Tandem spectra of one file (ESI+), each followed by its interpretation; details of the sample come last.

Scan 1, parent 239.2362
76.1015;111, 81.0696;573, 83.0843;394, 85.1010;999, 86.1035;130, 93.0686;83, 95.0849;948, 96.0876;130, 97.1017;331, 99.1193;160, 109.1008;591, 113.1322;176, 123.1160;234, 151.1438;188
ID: Ion formula C16H31O+; adduct and structure open. Observed at 457 s.

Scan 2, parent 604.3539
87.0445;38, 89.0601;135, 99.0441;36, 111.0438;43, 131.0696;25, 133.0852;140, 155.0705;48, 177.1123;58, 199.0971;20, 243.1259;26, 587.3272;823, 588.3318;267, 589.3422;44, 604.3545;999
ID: Likely formula C26H50O14 ([M+NH4]+, ion C26H54NO14+). Observed at 171 s.
Ranked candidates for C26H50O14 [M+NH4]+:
  OCCOCCOCCOCCOCCOC1COC2C(OCCOCCOCCOCCOCCO)COC12 (in silico) 10%
  O=C(CCCCC(=O)OCCOCCOCCOCCOCCO)OCCOCCOCCOCCOCCO (in silico) 4%
  other 86%

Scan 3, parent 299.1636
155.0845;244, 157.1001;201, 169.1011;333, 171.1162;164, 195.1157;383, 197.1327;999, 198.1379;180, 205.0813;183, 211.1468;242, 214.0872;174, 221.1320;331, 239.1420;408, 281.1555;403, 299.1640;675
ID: Ion formula C19H23O3+; adduct and structure open. Observed at 179 s.

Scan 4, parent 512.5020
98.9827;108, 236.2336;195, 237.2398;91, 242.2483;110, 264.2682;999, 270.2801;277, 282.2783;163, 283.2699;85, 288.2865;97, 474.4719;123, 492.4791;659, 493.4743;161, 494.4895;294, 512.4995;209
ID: Likely formula C32H65NO3 ([M+H]+, ion C32H66NO3+). Observed at 562 s.

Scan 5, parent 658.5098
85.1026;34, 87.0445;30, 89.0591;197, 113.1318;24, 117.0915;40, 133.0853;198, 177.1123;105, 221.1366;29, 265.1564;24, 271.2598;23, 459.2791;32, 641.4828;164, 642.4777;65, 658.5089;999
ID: Ion formula C33H72NO11+; adduct and structure open. Observed at 412 s.

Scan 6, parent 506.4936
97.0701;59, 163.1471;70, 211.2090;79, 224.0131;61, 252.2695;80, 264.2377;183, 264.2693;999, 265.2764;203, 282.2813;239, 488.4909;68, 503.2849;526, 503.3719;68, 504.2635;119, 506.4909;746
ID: Ion formula C33H64NO2+; adduct and structure open. Observed at 570 s.

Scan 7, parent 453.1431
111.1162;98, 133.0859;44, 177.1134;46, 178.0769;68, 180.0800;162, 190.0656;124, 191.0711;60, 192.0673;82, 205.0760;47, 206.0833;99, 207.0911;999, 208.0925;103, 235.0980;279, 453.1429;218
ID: Ion formula C22H22ClN6O3+; adduct and structure open. Observed at 221 s.

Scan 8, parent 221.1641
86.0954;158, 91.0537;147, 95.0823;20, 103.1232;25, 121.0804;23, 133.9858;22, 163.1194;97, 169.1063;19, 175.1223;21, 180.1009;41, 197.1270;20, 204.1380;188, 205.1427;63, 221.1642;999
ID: Likely formula C13H20N2O ([M+H]+, ion C13H21N2O+). Likely class: Benzene and substituted derivatives. Observed at 138 s.

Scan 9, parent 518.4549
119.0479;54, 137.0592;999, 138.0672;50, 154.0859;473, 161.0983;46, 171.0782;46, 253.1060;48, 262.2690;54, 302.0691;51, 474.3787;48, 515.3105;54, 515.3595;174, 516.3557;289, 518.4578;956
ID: Likely formula C33H59NO3 ([M+H]+, ion C33H60NO3+). Observed at 556 s.

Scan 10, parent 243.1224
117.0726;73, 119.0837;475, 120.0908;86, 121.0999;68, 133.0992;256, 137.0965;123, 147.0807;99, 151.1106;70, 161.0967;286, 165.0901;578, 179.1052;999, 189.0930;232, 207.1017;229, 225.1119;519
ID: Likely formula C12H18O5 ([M+H]+, ion C12H19O5+). Observed at 163 s.
Ranked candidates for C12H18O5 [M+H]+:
  O=C(O)CCC12CCCCC1(O)OC(=O)CC2 10%
  O=C(O)CCC1(CCC(=O)O)CCCCC1=O 9%
  O=C(O)CCCCC1C(=O)CCC1CC(=O)O (in silico) 7%
  CC1CCC(CC(=O)O)C(CCC(=O)O)C1=O 5%
  3-[3-(2-carboxyethyl)-2-oxocyclohexyl]propanoic acid, O=C(O)CCC1CCCC(CCC(=O)O)C1=O 4%
  other 65%

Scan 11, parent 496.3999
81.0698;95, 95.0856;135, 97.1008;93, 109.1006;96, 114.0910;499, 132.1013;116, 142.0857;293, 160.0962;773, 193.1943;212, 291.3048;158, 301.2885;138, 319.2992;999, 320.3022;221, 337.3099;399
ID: [M+H]+ of Orlistat (C29H53NO5); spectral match. CCCCCCCCCCCC(CC1OC(=O)C1CCCCCC)OC(=O)C(CC(C)C)NC=O Branching and double-bond position are not determined by this spectrum. Observed at 488 s.

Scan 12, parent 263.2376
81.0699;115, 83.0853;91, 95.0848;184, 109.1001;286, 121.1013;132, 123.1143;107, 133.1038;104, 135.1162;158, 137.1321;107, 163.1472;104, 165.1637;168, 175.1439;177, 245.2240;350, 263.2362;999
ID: Ion formula C18H31O+; adduct and structure open. Observed at 437 s.

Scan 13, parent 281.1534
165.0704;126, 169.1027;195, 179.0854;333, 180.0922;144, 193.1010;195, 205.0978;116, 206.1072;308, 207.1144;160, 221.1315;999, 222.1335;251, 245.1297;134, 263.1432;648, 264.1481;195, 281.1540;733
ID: Ion formula C19H21O2+; adduct and structure open. Observed at 180 s.
Ranked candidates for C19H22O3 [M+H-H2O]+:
  Cc1ccc2c(CCC3CC(O)CC(=O)O3)c(C)ccc2c1 16%
  other 84%

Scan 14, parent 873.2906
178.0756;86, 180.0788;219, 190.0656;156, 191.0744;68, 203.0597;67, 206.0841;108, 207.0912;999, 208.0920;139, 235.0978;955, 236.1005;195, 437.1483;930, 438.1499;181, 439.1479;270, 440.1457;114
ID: Ion formula C44H43Cl2N12O4+; adduct and structure open. Likely class: Benzene and substituted derivatives. Observed at 276 s.

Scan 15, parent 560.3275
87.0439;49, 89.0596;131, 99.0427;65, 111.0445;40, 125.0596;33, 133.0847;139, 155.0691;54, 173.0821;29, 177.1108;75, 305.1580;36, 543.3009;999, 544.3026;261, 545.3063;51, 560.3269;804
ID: Likely formula C24H46O13 ([M+NH4]+, ion C24H50NO13+). Observed at 166 s.

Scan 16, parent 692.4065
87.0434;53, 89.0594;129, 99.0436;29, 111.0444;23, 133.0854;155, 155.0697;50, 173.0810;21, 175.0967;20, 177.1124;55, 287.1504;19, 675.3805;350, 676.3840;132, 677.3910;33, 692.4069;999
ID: Likely formula C30H58O16 ([M+NH4]+, ion C30H62NO16+). Observed at 182 s.
Ranked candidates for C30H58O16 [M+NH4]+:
  OCCOCCOCCOCCOCCOCCOC1COC2C(OCCOCCOCCOCCOCCOCCO)COC12 (in silico) 8%
  O=C(O)CCCCC(=O)OCCOCCOCCOCCOCCOCCOCCOCCOCCOCCOCCOCCO 4%
  O=C(CCCCC(=O)OCCOCCOCCOCCOCCOCCO)OCCOCCOCCOCCOCCOCCO (in silico) 3%
  other 85%

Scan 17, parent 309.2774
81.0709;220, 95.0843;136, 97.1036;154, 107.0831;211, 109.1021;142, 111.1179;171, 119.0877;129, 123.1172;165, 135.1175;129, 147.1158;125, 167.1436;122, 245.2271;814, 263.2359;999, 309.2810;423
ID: Ion formula C20H37O2+; adduct and structure open. Observed at 507 s.

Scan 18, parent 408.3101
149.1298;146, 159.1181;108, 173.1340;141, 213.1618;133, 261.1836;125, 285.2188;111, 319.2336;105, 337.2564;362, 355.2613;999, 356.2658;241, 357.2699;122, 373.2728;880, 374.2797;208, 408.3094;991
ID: Ion formula C24H42NO4+; adduct and structure open. Observed at 324 s.

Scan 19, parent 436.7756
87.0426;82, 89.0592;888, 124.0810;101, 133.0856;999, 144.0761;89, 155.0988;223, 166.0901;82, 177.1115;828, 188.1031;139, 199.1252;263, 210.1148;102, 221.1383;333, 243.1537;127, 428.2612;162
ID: Unknown. Observed at 200 s.

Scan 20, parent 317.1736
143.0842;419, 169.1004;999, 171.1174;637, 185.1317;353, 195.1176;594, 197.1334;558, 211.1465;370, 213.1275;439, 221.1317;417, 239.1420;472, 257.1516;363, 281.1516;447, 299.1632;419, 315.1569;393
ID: Ion formula C19H25O4+; adduct and structure open. Observed at 180 s.

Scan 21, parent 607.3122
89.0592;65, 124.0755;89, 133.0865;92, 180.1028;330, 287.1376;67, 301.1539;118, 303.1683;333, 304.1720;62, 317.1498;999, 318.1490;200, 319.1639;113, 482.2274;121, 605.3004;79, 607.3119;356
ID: Likely formula C33H42N4O7 ([M+H]+, ion C33H43N4O7+). Observed at 231 s.
Ranked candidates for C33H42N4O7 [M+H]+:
  C=CC1=C(C)C(Cc2[nH]c(Cc3[nH]c(C=C4NC(=O)C(C)C4CC)c(C)c3CCC(=O)O)c(CC(O)C(=O)O)c2C)NC1=O 8%
  C=CC1=C(C)C(Cc2[nH]c(Cc3[nH]c(C=C4NC(=O)C(C)C4CCO)c(C)c3CCC(=O)O)c(CCC(=O)O)c2C)NC1=O 4%
  C=CC1=C(C)C(Cc2[nH]c(Cc3[nH]c(C=C4NC(=O)C(C)C4C(C)O)c(C)c3CCC(=O)O)c(CCC(=O)O)c2C)NC1=O 4%
  CC=C1C(=O)NC(Cc2[nH]c(Cc3[nH]c(C=C4NC(=O)C(C)C4CC)c(C)c3CCC(=O)O)c(CCC(=O)O)c2C)C1=CO 3%
  other 81%

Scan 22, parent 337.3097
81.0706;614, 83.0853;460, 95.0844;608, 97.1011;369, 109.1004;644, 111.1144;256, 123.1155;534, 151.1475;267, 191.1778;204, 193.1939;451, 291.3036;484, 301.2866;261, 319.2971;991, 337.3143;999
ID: Ion formula C22H41O2+; adduct and structure open. Observed at 489 s.

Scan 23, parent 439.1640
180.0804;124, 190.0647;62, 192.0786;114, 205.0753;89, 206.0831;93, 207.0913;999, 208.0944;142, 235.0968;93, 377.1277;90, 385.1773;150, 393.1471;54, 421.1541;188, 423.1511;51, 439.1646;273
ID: Ion formula C22H24ClN6O2+; adduct and structure open. Likely class: Azoles. Observed at 209 s.

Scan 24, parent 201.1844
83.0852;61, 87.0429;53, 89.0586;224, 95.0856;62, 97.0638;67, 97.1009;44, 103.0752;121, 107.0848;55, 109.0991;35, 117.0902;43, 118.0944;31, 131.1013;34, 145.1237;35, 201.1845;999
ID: Ion formula C12H25O2+; adduct and structure open. Observed at 376 s.

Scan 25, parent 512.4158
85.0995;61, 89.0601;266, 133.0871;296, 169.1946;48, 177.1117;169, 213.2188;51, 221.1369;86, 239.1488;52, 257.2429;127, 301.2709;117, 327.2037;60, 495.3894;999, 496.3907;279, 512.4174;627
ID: Ion formula C26H58NO8+; adduct and structure open. Observed at 395 s.

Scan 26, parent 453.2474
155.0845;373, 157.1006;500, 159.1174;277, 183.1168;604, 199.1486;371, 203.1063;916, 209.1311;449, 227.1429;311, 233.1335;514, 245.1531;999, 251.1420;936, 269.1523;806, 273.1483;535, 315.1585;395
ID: Likely formula C24H36O8 ([M+H]+, ion C24H37O8+). Observed at 248 s.
Ranked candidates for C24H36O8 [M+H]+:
  CCC(C)C(=O)OC1CC(C(=O)O)C=C2C=CC(C)C(CCC(O)CC(O)CC(=O)O)C21 44%
  CCC(C)C(=O)OC1(O)C2C(=CC(C)C1(O)O)C=CC(C)C2CCC1CC(O)CC(=O)O1 4%
  other 52%

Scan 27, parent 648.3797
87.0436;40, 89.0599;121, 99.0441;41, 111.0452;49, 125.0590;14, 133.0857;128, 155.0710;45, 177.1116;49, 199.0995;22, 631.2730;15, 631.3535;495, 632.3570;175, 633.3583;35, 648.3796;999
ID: Likely formula C28H54O15 ([M+NH4]+, ion C28H58NO15+). Observed at 177 s.
Ranked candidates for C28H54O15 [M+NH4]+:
  OCCOCCOCCOCCOCCOCCOC1COC2C(OCCOCCOCCOCCOCCO)COC12 (in silico) 8%
  O=C(O)CCCCC(=O)OCCOCCOCCOCCOCCOCCOCCOCCOCCOCCOCCO 5%
  other 87%

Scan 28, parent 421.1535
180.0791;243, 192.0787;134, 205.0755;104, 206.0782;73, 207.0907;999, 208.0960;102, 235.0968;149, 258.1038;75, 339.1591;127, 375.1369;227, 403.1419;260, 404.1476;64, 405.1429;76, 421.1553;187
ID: Level 3: C22H21ClN6O | [M+H]+ | Losartan Carboxaldehyde or isomer | CCCCc1nc(Cl)c(C=O)n1Cc1ccc(-c2ccccc2-c2nn[nH]n2)cc1. Observed at 233 s.

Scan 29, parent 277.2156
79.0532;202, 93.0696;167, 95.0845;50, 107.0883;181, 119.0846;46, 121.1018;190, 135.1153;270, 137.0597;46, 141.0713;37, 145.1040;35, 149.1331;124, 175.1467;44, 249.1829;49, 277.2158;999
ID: Ion formula C18H29O2+; adduct and structure open. Observed at 333 s.

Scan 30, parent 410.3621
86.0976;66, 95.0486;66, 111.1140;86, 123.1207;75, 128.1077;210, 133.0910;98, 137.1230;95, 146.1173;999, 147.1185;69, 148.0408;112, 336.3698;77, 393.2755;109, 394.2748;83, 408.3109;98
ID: Ion formula C25H48NO3+; adduct and structure open. Observed at 480 s.

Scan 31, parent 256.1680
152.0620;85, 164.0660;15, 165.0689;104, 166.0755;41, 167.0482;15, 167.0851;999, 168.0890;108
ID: Ion formula C17H22NO+; adduct and structure open. Observed at 231 s.

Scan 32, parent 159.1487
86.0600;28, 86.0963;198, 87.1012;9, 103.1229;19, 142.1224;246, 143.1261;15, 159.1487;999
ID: Ion formula C8H19N2O+; adduct and structure open. Likely class: Carboxylic acids and derivatives. Observed at 30 s.

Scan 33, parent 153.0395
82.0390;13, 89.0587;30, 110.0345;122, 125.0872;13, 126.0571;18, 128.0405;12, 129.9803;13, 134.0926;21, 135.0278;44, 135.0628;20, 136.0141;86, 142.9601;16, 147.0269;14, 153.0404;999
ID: Likely formula C5H4N4O2 ([M+H]+, ion C5H5N4O2+). Observed at 32 s.
Ranked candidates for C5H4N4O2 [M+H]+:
  Oxypurinol, O=c1nc2[nH][nH]cc-2c(=O)[nH]1 39%
  2-amino-4-hydroxy-6-oxo-1H-pyrimidine-5-carbonitrile, N#Cc1c(O)nc(N)[nH]c1=O 8%
  other 53%

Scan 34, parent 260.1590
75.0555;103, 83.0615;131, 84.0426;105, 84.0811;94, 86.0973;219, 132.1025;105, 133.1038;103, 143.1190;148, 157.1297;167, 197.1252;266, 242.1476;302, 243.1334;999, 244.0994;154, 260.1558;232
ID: Ion formula C11H22N3O4+; adduct and structure open. Observed at 51 s.
Ranked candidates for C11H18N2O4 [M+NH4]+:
  Pyroglutamylleucine, CC(C)CC(NC(=O)C1CCC(=O)N1)C(=O)O 30%
  other 70%

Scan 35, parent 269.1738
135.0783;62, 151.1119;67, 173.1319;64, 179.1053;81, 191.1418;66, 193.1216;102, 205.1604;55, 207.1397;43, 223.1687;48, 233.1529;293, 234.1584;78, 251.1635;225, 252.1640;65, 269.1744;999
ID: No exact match. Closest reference: 14-Hydroxy-Parthenolide, C=C1C(=O)OC2C1CCC(CO)=CCCC1(C)OC21 ([M+H]+ 265.1434), shifted by +4.0313 (+H4). (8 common, 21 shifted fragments) So [M+H]+ of C15H24O4. Treat the relationship as a lead only. Observed at 148 s.

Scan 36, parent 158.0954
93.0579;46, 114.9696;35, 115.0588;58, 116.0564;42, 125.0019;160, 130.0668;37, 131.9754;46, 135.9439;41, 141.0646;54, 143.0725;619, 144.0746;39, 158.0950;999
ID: Ion formula C11H12N+; adduct and structure open. Possibly formed in the source. Observed at 135 s.

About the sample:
Organism: Homo sapiens
Acquired on: maXis impact HD
Method: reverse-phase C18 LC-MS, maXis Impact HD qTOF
Extract: 90% ethanol-water
Material: stool (fecal swab)
Data set: American Gut Phase 1 - Metabolomics
